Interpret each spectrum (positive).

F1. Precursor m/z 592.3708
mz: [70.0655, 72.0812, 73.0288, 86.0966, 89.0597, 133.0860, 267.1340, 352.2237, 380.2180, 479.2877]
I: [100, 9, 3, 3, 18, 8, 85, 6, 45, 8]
ann: ["C4H8N+", "C4H10N+", null, null, null, null, "C13H19N2O4+", "C18H30N3O4+", "C19H30N3O5+", "C24H39N4O6+"]
-> Ion C30H50N5O7+; neutral C30H49N5O7, RDBE 9; structure open. Observed at 258 s.

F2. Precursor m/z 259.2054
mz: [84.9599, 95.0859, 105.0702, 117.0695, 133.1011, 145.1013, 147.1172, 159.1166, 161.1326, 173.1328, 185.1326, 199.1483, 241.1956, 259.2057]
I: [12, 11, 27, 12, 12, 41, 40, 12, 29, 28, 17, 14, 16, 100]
ann: [null, "C7H11+", "C8H9+", "C9H9+", "C10H13+", "C11H13+", "C11H15+", "C12H15+", "C12H17+ (loss of C6H10O)", "C13H17+ (loss of C5H10O)", "C14H17+ (loss of C4H10O)", "C15H19+ (loss of C3H8O)", "C18H25+ (loss of H2O)", "C18H27O+ (precursor)"]
-> Ion formula C18H27O+; adduct and structure open. Confidence 1.00. Observed at 264 s.

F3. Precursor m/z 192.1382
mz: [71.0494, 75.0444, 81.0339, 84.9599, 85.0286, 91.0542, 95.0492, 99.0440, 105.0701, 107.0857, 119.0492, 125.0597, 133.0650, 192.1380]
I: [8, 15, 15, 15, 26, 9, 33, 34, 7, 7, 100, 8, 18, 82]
ann: ["C4H7O+", null, "C5H5O+", null, null, "C7H7+", "C6H7O+ (loss of C6H11N)", null, "C8H9+ (loss of C4H9NO)", "C8H11+ (loss of C4H7NO)", "C8H7O+ (loss of C4H11N)", null, "C9H9O+ (loss of C3H9N)", "C12H18NO+ (precursor)"]
-> Ion formula C12H18NO+; adduct and structure open. Confidence 0.99. Observed at 268 s.

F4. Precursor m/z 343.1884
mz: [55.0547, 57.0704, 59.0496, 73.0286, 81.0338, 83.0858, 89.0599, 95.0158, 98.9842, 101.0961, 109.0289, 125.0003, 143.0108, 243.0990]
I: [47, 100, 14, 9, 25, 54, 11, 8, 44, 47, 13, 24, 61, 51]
ann: ["C4H7+", "C4H9+", "C3H7O+", "C3H5O2+", "C5H5O+", "C6H11+", "C4H9O2+", null, "H4O4P+", "C6H13O+", "C6H5O2+", "C2H6O4P+", "C2H8O5P+", "C8H20O6P+"]
-> C14H32O7P+; most likely C14H31O7P as [M+H]+. No structure assigned. Confidence 0.94. Observed at 284 s.
Ranked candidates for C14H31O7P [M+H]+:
- bis(2-butoxyethyl) 2-hydroxyethyl phosphate, CCCCOCCOP(=O)(OCCO)OCCOCCCC, p=30%
- CCCCOCCOCCOP(=O)(O)OCCOCCCC (in silico), p=11%
- not listed, p=59%

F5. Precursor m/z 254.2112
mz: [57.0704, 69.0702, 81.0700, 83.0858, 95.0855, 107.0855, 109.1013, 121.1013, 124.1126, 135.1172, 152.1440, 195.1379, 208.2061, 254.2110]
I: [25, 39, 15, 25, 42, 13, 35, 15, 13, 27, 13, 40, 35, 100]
ann: ["C4H9+", "C5H9+", "C6H9+", "C6H11+", "C7H11+", "C8H11+", "C8H13+", "C9H13+", "C8H14N+", "C10H15+", "C10H18N+", "C12H19O2+ (loss of C3H9N)", "C14H26N+ (loss of CH2O2)", "C15H28NO2+ (precursor)"]
-> Ion formula C15H28NO2+; adduct and structure open. Confidence 1.00. Observed at 302 s.

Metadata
Organism or sample type: Homo sapiens
Acquired on: Q Exactive
Time: 12:00 h
Extract: 80% methanol
Material: saliva
Study: SEED - Saliva Dataset
Keywords: saliva, human, SEED
